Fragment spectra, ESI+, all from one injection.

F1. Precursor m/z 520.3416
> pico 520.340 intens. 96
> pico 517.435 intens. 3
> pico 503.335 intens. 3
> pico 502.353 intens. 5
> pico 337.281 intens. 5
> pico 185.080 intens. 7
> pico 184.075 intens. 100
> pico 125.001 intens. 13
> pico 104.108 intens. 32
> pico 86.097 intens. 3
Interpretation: [M+H]+ of LPC 18:2, C26H50NO7P (rule-based lipid annotation). Elutes at 3.8 min.
Fragment ions: 520.340 = C26H51NO7P+ precursor; 125.001 = C2H6O4P+; 104.108 = C5H14NO+

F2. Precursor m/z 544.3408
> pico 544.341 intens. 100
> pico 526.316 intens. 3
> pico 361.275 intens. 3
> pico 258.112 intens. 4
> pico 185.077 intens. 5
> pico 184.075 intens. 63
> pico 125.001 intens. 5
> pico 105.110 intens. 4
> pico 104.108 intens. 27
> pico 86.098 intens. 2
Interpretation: Level 3: LPC 20:4 | C28H50NO7P | [M+H]+. Elutes at 3.9 min.
Fragment ions: 544.341 = C28H51NO7P+ precursor; 361.275 = C23H37O3+; 125.001 = C2H6O4P+; 104.108 = C5H14NO+

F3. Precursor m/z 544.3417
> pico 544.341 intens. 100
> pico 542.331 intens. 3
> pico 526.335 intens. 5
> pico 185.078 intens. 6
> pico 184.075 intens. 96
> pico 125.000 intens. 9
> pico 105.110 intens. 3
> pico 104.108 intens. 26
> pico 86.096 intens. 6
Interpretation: LPC 20:4, C28H50NO7P, [M+H]+; lysophosphatidylcholine by its class-specific fragments. The chain is known only by its carbons and double bonds. Elutes at 3.9 min.
Fragment ions: 544.341 = C28H51NO7P+ precursor; 125.000 = C2H6O4P+; 104.108 = C5H14NO+; 86.096 = C5H12N+

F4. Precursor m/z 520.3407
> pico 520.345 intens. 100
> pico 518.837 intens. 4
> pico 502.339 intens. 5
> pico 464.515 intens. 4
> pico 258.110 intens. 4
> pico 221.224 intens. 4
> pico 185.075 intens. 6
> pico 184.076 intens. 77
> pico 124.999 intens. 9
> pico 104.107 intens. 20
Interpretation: [M+H]+ of LPC 18:2, C26H50NO7P (rule-based lipid annotation). Elutes at 3.9 min.
Fragment ions: 520.345 = C26H51NO7P+ precursor; 258.110 = C8H21NO6P+; 184.076 = C12H10NO+; 124.999 = C2H6O4P+; 104.107 = C5H14NO+

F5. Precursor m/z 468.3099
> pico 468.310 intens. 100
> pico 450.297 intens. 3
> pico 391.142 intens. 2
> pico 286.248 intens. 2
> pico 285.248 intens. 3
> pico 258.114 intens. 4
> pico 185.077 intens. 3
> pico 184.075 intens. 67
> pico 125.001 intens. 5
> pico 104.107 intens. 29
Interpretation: Lipid: LPC 14:0 (C22H46NO7P, [M+H]+). Elutes at 3.4 min.
Fragment ions: 468.310 = C22H47NO7P+ precursor; 450.297 = C22H45NO6P+ (loss of H2O); 184.075 = C5H15NO4P+; 125.001 = C2H6O4P+; 104.107 = C5H14NO+

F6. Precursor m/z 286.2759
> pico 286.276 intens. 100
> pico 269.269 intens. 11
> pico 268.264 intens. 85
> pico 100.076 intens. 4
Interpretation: Likely formula C17H35NO2 ([M+H]+, ion C17H36NO2+). Elutes at 3.3 min.
Fragment ions: 286.276 = C17H36NO2+ precursor; 268.264 = C17H34NO+ (loss of H2O); 100.076 = C5H10NO+

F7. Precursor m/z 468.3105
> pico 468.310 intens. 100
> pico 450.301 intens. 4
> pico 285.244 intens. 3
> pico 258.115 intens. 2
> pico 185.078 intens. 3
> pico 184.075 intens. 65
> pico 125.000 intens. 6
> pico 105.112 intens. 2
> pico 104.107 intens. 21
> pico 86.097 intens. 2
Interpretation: Level 3: LPC 14:0 | C22H46NO7P | [M+H]+. Elutes at 3.4 min.
Fragment ions: 468.310 = C22H47NO7P+ precursor; 450.301 = C22H45NO6P+ (loss of H2O); 125.000 = C2H6O4P+; 104.107 = C5H14NO+

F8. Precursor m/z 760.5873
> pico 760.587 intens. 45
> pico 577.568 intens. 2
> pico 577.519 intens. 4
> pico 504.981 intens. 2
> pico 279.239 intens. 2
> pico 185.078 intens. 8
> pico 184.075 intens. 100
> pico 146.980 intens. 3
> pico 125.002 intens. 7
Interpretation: [M+H]+ of PC 34:1, C42H82NO8P. Elutes at 3.9 min.
Fragment ions: 760.587 = C42H83NO8P+ precursor; 184.075 = C5H15NO4P+

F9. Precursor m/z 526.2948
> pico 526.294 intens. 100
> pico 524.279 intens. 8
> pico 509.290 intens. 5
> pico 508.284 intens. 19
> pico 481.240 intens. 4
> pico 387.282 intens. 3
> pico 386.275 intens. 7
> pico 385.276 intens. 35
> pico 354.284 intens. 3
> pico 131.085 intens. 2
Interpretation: Lipid: LPE 22:6 (C27H44NO7P, [M+H]+). Elutes at 3.8 min.
Fragment ions: 526.294 = C27H45NO7P+ precursor; 508.284 = C27H43NO6P+ (loss of H2O); 481.240 = C25H38O7P+ (loss of C2H7N); 385.276 = C25H37O3+; 131.085 = C10H11+

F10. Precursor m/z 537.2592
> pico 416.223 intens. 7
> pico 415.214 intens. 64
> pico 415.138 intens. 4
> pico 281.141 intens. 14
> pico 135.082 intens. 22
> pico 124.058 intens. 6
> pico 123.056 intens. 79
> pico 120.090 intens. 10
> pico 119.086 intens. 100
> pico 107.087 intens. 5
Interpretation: No annotation. Elutes at 3.3 min.

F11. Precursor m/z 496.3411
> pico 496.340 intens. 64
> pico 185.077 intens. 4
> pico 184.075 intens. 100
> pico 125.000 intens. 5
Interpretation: Composition C24H51NO7P+; not identified further. Class: Glycerophospholipids. Elutes at 3.9 min.
Fragment ions: 496.340 = C24H51NO7P+ precursor; 184.075 = C5H15NO4P+; 125.000 = C2H6O4P+

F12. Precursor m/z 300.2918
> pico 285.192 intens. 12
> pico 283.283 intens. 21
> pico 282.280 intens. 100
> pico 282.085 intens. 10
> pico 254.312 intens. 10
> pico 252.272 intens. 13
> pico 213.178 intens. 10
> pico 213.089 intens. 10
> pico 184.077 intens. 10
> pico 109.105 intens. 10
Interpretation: Composition C18H38NO2+; not identified further. Elutes at 3.6 min.
Fragment ions: 282.280 = C18H36NO+ (loss of H2O)

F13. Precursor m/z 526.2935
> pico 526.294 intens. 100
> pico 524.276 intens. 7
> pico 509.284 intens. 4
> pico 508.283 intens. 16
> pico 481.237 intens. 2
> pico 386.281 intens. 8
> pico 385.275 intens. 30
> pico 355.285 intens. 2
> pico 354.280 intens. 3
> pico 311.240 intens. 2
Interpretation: Fragments are those of a lysophosphatidylethanolamine. Mass fits LPE 22:6, C27H44NO7P, as [M+H]+. Elutes at 3.8 min.
Fragment ions: 526.294 = C27H45NO7P+ precursor; 508.283 = C27H43NO6P+ (loss of H2O); 481.237 = C25H38O7P+ (loss of C2H7N); 386.281 = C21H41NO3P+; 385.275 = C25H37O3+; 355.285 = C21H39O4+; 311.240 = C22H31O+

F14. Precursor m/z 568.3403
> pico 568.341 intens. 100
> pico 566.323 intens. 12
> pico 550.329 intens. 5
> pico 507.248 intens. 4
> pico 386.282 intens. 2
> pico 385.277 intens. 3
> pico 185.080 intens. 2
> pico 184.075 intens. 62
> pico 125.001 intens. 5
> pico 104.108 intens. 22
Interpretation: LPC 22:6, C30H50NO7P, [M+H]+; lysophosphatidylcholine by its class-specific fragments. Elutes at 3.8 min.
Fragment ions: 568.341 = C30H51NO7P+ precursor; 550.329 = C30H49NO6P+ (loss of H2O); 385.277 = C25H37O3+; 184.075 = C12H10NO+; 125.001 = C2H6O4P+; 104.108 = C5H14NO+

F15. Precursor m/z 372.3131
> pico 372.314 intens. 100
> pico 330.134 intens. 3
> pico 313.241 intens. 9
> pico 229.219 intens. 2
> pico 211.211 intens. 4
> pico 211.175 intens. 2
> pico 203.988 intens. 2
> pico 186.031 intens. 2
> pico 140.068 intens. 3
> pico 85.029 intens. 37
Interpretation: Composition C21H42NO4+; not identified further. Class: Fatty Acyls. Elutes at 3.7 min.
Fragment ions: 372.314 = C21H42NO4+ precursor; 85.029 = C4H5O2+

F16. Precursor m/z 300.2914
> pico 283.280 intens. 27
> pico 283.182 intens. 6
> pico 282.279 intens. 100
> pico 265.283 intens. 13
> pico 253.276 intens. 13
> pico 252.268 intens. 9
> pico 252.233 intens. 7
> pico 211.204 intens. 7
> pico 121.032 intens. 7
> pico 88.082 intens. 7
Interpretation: Likely formula C18H37NO2 ([M+H]+, ion C18H38NO2+). Elutes at 3.6 min.
Fragment ions: 282.279 = C18H36NO+ (loss of H2O); 252.268 = C17H34N+ (loss of CH4O2); 252.233 = C16H30NO+ (loss of C2H8O)

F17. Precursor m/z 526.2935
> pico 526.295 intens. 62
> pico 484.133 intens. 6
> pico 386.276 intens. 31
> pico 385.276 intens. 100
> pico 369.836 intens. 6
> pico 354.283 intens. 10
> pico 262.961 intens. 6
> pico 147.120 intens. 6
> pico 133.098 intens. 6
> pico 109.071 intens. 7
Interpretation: Level 3: LPE 22:6 | C27H44NO7P | [M+H]+. Elutes at 3.7 min.
Fragment ions: 526.295 = C27H45NO7P+ precursor; 385.276 = C25H37O3+

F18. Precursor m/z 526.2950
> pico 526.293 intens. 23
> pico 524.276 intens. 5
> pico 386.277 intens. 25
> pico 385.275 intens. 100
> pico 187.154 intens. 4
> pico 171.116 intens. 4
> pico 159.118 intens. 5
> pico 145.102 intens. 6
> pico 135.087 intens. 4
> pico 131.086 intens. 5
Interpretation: Level 3: LPE 22:6 | C27H44NO7P | [M+H]+. Elutes at 3.7 min.
Fragment ions: 526.293 = C27H45NO7P+ precursor; 385.275 = C25H37O3+; 159.118 = C12H15+; 145.102 = C11H13+; 131.086 = C10H11+

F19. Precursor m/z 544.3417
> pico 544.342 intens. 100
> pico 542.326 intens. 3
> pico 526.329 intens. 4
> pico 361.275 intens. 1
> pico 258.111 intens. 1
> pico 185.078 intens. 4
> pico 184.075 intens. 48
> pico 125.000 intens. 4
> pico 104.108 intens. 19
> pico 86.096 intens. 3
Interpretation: Lipid: LPC 20:4 (C28H50NO7P, [M+H]+). Double-bond position and branching are not determined. Elutes at 3.8 min.
Fragment ions: 544.342 = C28H51NO7P+ precursor; 526.329 = C28H49NO6P+ (loss of H2O); 184.075 = C5H15NO4P+; 125.000 = C2H6O4P+; 104.108 = C5H14NO+; 86.096 = C5H12N+

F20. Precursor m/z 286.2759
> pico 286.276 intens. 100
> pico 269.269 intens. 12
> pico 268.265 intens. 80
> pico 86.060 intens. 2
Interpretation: Likely formula C17H35NO2 ([M+H]+, ion C17H36NO2+). Elutes at 3.2 min.
Fragment ions: 286.276 = C17H36NO2+ precursor; 268.265 = C17H34NO+ (loss of H2O)

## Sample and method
Sample origin: Mus musculus
Mass spectrometer: maXis
Sample: material: fetal brain; treatment: poly I:C, no Streptococcus
Dataset: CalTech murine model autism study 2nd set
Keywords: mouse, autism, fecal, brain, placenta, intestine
